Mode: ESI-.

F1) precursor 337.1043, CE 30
[58.0285 ... 5 C2H4NO-; 70.0285 ... 11 C3H4NO-; 96.0079 ... 9 C4H2NO2-; 114.0185 ... 28 C4H4NO3-; 149.0235 ... 6 C8H5O3-; 164.0471 ... 43; 179.0706 ... 100 C10H11O3-; 205.0501 ... 6 C11H9O4-; 207.0510 ... 7; 219.0533 ... 6; 222.0769 ... 52 C11H12NO4-; 234.0770 ... 14 C12H12NO4-; 263.0677 ... 10; 277.0829 ... 7 C13H13N2O5- (loss of C2H4O2); 278.0908 ... 18; 293.1147 ... 20; 319.0936 ... 41; 337.1044 ... 65 C15H17N2O7- (precursor)]
ID: Ion C15H17N2O7-, likely [M-H]- of C15H18N2O7; structure open. Retention time: 6.6 min.
Structure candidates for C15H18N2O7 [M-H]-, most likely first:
  COc1cc(C=CC(=O)NC(CC(N)=O)C(=O)O)cc(OC)c1O (in silico) (0.22)
  other (0.78)

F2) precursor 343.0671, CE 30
[59.0125 ... 8 C2H3O2-; 71.0125 ... 4 C3H3O2-; 89.0232 ... 3 C3H5O3-; 93.0334 ... 7 C6H5O-; 101.0232 ... 3 C4H5O3-; 113.0232 ... 2 C5H5O3-; 119.0337 ... 1 C4H7O4-; 136.0520 ... 1; 137.0233 ... 27 C7H5O3-; 151.0391 ... 3 C8H7O3-; 179.0342 ... 8 C9H7O4-; 180.0421 ... 8; 181.0135 ... 24 C8H5O5-; 181.0502 ... 2 C9H9O4-; 223.0245 ... 5 C10H7O6-; 239.0561 ... 1; 283.0459 ... 3; 343.0667 ... 100 C14H15O10- (precursor)]
ID: Ion formula C14H15O10-; adduct and structure open. Retention time: 6.7 min.

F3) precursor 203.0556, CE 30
[85.0282 ... 21 C4H5O2-; 99.0441 ... 3; 143.0340 ... 100 C6H7O4- (loss of C2H4O2); 203.0556 ... 61 C8H11O6- (precursor)]
ID: Tentative composition C8H11O6-. Retention time: 7.4 min.

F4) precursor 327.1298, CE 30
[59.0125 ... 27 C2H3O2-; 61.9869 ... 7; 71.0126 ... 27 C3H3O2-; 85.0282 ... 5 C4H5O2-; 89.0234 ... 25 C3H5O3-; 101.0168 ... 4; 101.0232 ... 26 C4H5O3-; 113.0231 ... 12 C5H5O3-; 119.0339 ... 6 C4H7O4-; 128.0336 ... 4; 146.0451 ... 3; 147.0651 ... 24 C6H11O4-; 161.0448 ... 24 C6H9O5-; 179.0564 ... 3; 187.8056 ... 3; 281.1238 ... 100 C11H21O8- (loss of CH2O2)]
ID: Ion formula C12H23O10-; adduct and structure open. Retention time: 7.3 min.

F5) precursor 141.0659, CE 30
[81.0445 ... 100 C4H5N2- (loss of C2H4O2); 123.0552 ... 4; 141.0659 ... 9 C6H9N2O2- (precursor)]
ID: Ion formula C6H9N2O2-; adduct and structure open. Retention time: 6.7 min.

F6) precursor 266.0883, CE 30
[59.0125 ... 100 C2H3O2-; 71.0125 ... 23 C3H3O2-; 71.0928 ... 3; 72.1015 ... 3; 82.0293 ... 3 C4H4NO-; 83.0126 ... 6 C4H3O2-; 89.0230 ... 33 C3H5O3-; 100.0392 ... 52 C4H6NO2-; 101.0233 ... 84 C4H5O3-; 119.0339 ... 100 C4H7O4-]
ID: Neutral formula C8H15NO6 ([M+HCOO]-); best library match N-acetylglucosamine, SMILES C1(O)C(O)C(CO)OC(O)C1N=C(C)O. Ambiguous: N-Acetyl-D-Mannosamine (CC(O)=NC(C=O)C(O)C(O)C(O)CO) fits too. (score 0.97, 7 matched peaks). Retention time: 7.1 min.

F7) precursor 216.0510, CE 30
[98.0235 ... 7 C4H4NO2-; 100.0391 ... 4 C4H6NO2-; 126.0185 ... 6 C5H4NO3- (loss of C3H6O3); 128.0342 ... 13 C5H6NO3- (loss of C3H4O3); 156.0293 ... 100 C6H6NO4- (loss of C2H4O2); 216.0510 ... 46 C8H10NO6- (precursor)]
ID: Ion formula C8H10NO6-; adduct and structure open. Retention time: 7.2 min.

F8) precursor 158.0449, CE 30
[84.0443 ... 3; 86.0599 ... 70 C4H8NO- (loss of C2O3); 112.0392 ... 100 C5H6NO2- (loss of CH2O2); 114.0549 ... 27 C5H8NO2- (loss of CO2); 158.0450 ... 38 C6H8NO4- (precursor)]
ID: Ion formula C6H8NO4-; adduct and structure open. Retention time: 7.3 min.

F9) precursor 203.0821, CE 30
[72.0078 ... 20 C2H2NO2-; 74.0235 ... 29 C2H4NO2- glycinate; 116.0494 ... 78 C8H6N- (piece *c1c[nH]c2ccccc12); 130.0649 ... 2 C9H8N- (piece *Cc1c[nH]c2ccccc12); 142.0652 ... 22 C10H8N- (loss of CH3NO2); 159.0919 ... 26 C10H11N2- (loss of CO2); 186.0557 ... 7 C11H8NO2- (loss of NH3); 203.0821 ... 100 C11H11N2O2- (precursor)]
ID: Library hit: Tryptophan; C11H12N2O2; [M-H]-; NC(Cc1c[nH]c2ccccc12)C(=O)O. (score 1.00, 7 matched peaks). Retention time: 6.8 min.

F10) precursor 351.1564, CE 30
[55.0302 ... 2; 82.0187 ... 3; 82.0772 ... 3; 124.8548 ... 3; 127.0501 ... 50 C5H7N2O2-; 128.0347 ... 4 C5H6NO3-; 135.1169 ... 12 C10H15-; 139.0871 ... 5 C7H11N2O-; 145.0609 ... 63 C5H9N2O3-; 178.1227 ... 5 C11H16NO-; 289.1565 ... 15; 307.1662 ... 100 C16H23N2O4- (loss of CO2); 351.1552 ... 11 C17H23N2O6- (precursor)]
ID: Ion C17H23N2O6-, likely [M-H]- of C17H24N2O6; structure open. Retention time: 7.0 min.

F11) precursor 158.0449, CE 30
[61.9871 ... 2; 84.0443 ... 3; 86.0599 ... 71 C4H8NO- (loss of C2O3); 112.0392 ... 100 C5H6NO2- (loss of CH2O2); 114.0549 ... 27 C5H8NO2- (loss of CO2); 158.0450 ... 37 C6H8NO4- (precursor)]
ID: Ion formula C6H8NO4-; adduct and structure open. Retention time: 6.6 min.

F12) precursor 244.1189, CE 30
[61.0282 ... 1 C2H5O2-; 61.0321 ... 1; 61.9870 ... 3; 63.9913 ... 1; 72.0442 ... 1 C3H6NO-; 85.0282 ... 3 C4H5O2-; 101.0231 ... 1; 129.0182 ... 5 C5H5O4-; 170.1177 ... 3 C9H16NO2- (loss of C2H2O3); 196.0969 ... 1; 198.1131 ... 21 C10H16NO3- (loss of CH2O2); 226.1086 ... 6; 244.1190 ... 100 C11H18NO5- (precursor)]
ID: Ion formula C11H18NO5-; adduct and structure open. Retention time: 7.4 min.

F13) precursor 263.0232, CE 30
[83.0491 ... 3; 95.0492 ... 3; 96.9589 ... 100 HO4S-; 113.0596 ... 14 C6H9O2-; 183.0655 ... 10 C9H11O4- (loss of SO3); 193.0170 ... 14 C6H9O5S- (loss of C3H2O2); 263.0233 ... 21 C9H11O7S- (precursor)]
ID: Ion C9H11O7S-, likely [M-H]- of C9H12O7S; structure open. Retention time: 6.6 min.

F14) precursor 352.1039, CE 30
[102.0549 ... 13 C4H8NO2-; 128.0342 ... 36 C5H6NO3-; 146.0448 ... 100 C5H8NO4-; 149.0235 ... 4 C8H5O3-; 164.0470 ... 20; 179.0705 ... 19 C10H11O3-; 190.0269 ... 3; 205.0502 ... 16 C11H9O4-; 223.0608 ... 11 C11H11O5-; 262.1077 ... 4 C14H16NO4- (loss of C2H2O4); 334.0933 ... 5; 352.1048 ... 24]
ID: Ion C16H18NO8-, likely [M-H]- of C16H19NO8; structure open. Class: Carboxylic acids and derivatives. Retention time: 7.1 min.
Structure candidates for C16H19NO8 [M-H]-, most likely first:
  COc1cc(C=CC(=O)NC(CCC(=O)O)C(=O)O)cc(OC)c1O (in silico) (0.19)
  other (0.81)

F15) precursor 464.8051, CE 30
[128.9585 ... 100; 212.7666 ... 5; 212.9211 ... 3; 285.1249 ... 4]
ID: No annotation. Retention time: 7.0 min.

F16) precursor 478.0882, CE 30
[74.9897 ... 20 C2H3OS-; 79.9562 ... 12; 95.9511 ... 45; 96.9589 ... 100 HO4S- hydrogen sulfate; 220.0634 ... 3; 414.0903 ... 26; 463.0655 ... 4; 478.0884 ... 55 C15H28NO10S3- (precursor)]
ID: [M-H]- of Glucoibarin (C15H29NO10S3); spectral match. C(CCCCCCC[S+](C)[O-])(=NOS(=O)(=O)O)SC1OC(CO)C(O)C(O)C1O Regioisomers cannot be ruled out by MS2. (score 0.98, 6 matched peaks). Retention time: 6.9 min.

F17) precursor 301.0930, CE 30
[59.0125 ... 100 C2H3O2-; 71.0125 ... 7 C3H3O2-; 73.0282 ... 3; 85.0282 ... 3; 101.0232 ... 7 C4H5O3-; 113.0233 ... 4; 127.0025 ... 3; 161.0447 ... 6 C6H9O5-; 175.0240 ... 4; 259.0823 ... 5]
ID: Ion formula C13H17O8-; adduct and structure open. Retention time: 6.7 min.

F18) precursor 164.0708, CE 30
[72.0078 ... 28 C2H2NO2- (loss of C7H8); 91.0540 ... 2; 147.0441 ... 100 C9H7O2- (loss of NH3); 164.0708 ... 72 C9H10NO2- (precursor)]
ID: Phenylalanine, NC(Cc1ccccc1)C(=O)O; C9H11NO2, [M-H]-. No standard was run. Retention time: 6.8 min.
Structure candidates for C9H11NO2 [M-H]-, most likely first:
  Phenylalanine, NC(Cc1ccccc1)C(=O)O (0.97)
  other (0.03)

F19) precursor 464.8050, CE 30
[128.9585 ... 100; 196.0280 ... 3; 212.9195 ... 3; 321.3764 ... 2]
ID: Not annotated. Retention time: 7.1 min.

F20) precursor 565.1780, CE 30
[164.0470 ... 10; 179.0707 ... 9; 208.0374 ... 23; 223.0609 ... 100 C11H11O5-; 385.1144 ... 11]
ID: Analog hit: Sibiricose A6 | COc1cc(C=CC(=O)OC2C(O)C(CO)OC2(CO)OC2OC(CO)C(O)C(O)C2O)cc(OC)c1O | [M-H]- | delta +18.0106 | +H2O. Ion formula C23H33O16-. Suggests water added: a hydrated form, or a less dehydrated ion of the same compound. The formula is firmer than the structure. Retention time: 7.4 min.

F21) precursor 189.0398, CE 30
[99.0075 ... 22 C4H3O3- (loss of C3H6O3); 129.0182 ... 100 C5H5O4- (loss of C2H4O2); 174.0163 ... 26; 189.0398 ... 31 C7H9O6- (precursor)]
ID: Ion formula C7H9O6-; adduct and structure open. Retention time: 7.1 min.

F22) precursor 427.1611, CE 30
[59.0125 ... 18 C2H3O2-; 71.0125 ... 8 C3H3O2-; 73.0282 ... 12 C3H5O2-; 85.0281 ... 3; 101.0232 ... 6 C4H5O3-; 113.0233 ... 14 C5H5O3-; 135.1169 ... 20 C10H15-; 143.0339 ... 3; 159.0805 ... 3; 159.1169 ... 3; 161.0444 ... 3; 161.0964 ... 16 C11H13O-; 177.1275 ... 4; 179.1070 ... 100 C11H15O2-; 203.1072 ... 4; 205.1224 ... 3; 223.0973 ... 39 C12H15O4-; 265.1083 ... 4]
ID: Ion C20H27O10-, likely [M-H]- of C20H28O10; structure open. Retention time: 6.7 min.

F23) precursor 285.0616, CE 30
[108.0205 ... 58; 109.0283 ... 13 C6H5O2-; 151.0392 ... 3; 152.0105 ... 92; 153.0183 ... 59 C7H5O4-; 163.0392 ... 3; 165.0185 ... 2; 285.0617 ... 100 C12H13O8- (precursor)]
ID: Ion formula C12H13O8-; adduct and structure open. Retention time: 6.7 min.

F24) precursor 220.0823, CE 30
[59.0125 ... 100 C2H3O2-; 71.0126 ... 16 C3H3O2-; 83.0128 ... 2 C4H3O2-; 89.0233 ... 11 C3H5O3-; 100.0391 ... 35 C4H6NO2-; 101.0232 ... 31 C4H5O3-; 119.0339 ... 15 C4H7O4-]
ID: Putatively N-acetylglucosamine (C8H15NO6, [M-H]-): OC1C(CO)OC(O)C(N=C(C)O)C1O Could also be N-Acetyl-D-Mannosamine (CC(O)=NC(C=O)C(O)C(O)C(O)CO). Retention time: 7.1 min.

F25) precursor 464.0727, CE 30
[74.9897 ... 20 C2H3OS-; 79.9561 ... 14; 95.9511 ... 43; 96.9589 ... 100 HO4S- hydrogen sulfate; 206.0493 ... 3; 259.0136 ... 4; 400.0739 ... 24 C13H22NO9S2- (piece *CCCCCCC(=NOS(=O)(=O)O)SC1OC(CO)C(O)C(O)C1O); 449.0503 ... 3; 464.0728 ... 41 C14H26NO10S3- (precursor)]
ID: [M-H]- of (Methylsulfinyl)hexyl glucosinolate (C14H27NO10S3); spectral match. C[S+]([O-])CCCCCCC(=NOS(=O)(=O)O)SC1OC(CO)C(O)C(O)C1O. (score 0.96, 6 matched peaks). Retention time: 7.2 min.

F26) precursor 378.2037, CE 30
[115.0864 ... 13 C5H11N2O-; 116.0706 ... 87 C5H10NO2-; 119.0489 ... 3; 125.0707 ... 3; 129.1021 ... 7 C6H13N2O-; 140.1359 ... 2; 155.0814 ... 9 C7H11N2O2-; 218.1183 ... 32 C13H16NO2-; 228.1719 ... 20 C16H22N-; 261.1251 ... 26; 272.1617 ... 13 C17H22NO2-; 309.2649 ... 2; 313.3591 ... 2; 378.2036 ... 100 C19H28N3O5- (precursor)]
ID: Ion formula C19H28N3O5-; adduct and structure open. Retention time: 6.8 min.

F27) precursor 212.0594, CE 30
[53.0134 ... 1; 53.0167 ... 1; 63.9610 ... 1; 64.9689 ... 2 HO2S-; 79.9561 ... 4; 80.9636 ... 1 HO3S-; 106.9795 ... 2 C2H3O3S-; 141.0005 ... 1 C6H5O2S- (loss of H9NO3); 146.0958 ... 1; 148.1123 ... 1; 164.0378 ... 2 C5H10NO3S- (loss of CH4O2); 168.0328 ... 8 C4H10NO4S- (loss of C2H4O); 182.0483 ... 2 C5H12NO4S- (loss of CH2O); 212.0585 ... 100 C6H14NO5S- (precursor)]
ID: Ion C6H14NO5S-, likely [M-H]- of C6H15NO5S; structure open. Class: Organic sulfonic acids and derivatives. Retention time: 7.5 min.
Structure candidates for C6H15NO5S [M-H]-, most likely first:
  O=S(=O)(O)CCN(CCO)CCO (0.45)
  CC[N+]([O-])(CCO)CCS(=O)(=O)O (in silico) (0.07)
  other (0.48)

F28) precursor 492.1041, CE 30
[74.9897 ... 20 C2H3OS-; 79.9561 ... 12; 85.0283 ... 2; 95.9511 ... 47; 96.9588 ... 100 HO4S- hydrogen sulfate; 234.0804 ... 17 C9H16NO4S-; 259.0128 ... 3; 274.9904 ... 3; 428.1056 ... 30; 477.0802 ... 4; 492.1043 ... 62 C16H30NO10S3- (precursor)]
ID: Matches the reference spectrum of (Methylsulfinyl)octyl glucosinolate. Formula C16H31NO10S3, ion [M-H]-, structure CS(=O)CCCCCCCCC(=NOS(=O)(=O)O)SC1OC(CO)C(O)C(O)C1O. Retention time: 6.6 min.

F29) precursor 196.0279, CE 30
[79.9560 ... 5; 80.9639 ... 3 HO3S-; 88.0392 ... 5 C3H6NO2-; 106.9797 ... 26 C2H3O3S- (loss of C3H7NO2); 150.0228 ... 1; 196.0279 ... 100 C5H10NO5S- (precursor)]
ID: Tentative composition C5H10NO5S-. Retention time: 7.1 min.

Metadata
Sample origin: Arabidopsis thaliana
MS platform: Thermo Q Exactive HF hybrid Orbitrap
Preparation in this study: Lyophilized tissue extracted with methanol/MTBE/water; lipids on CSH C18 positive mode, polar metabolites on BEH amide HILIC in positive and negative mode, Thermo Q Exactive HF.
Method: HILIC amide, negative mode
Material: plant tissue
Data set: Arabidopsis Nit1 knockout metabolomics
Accession: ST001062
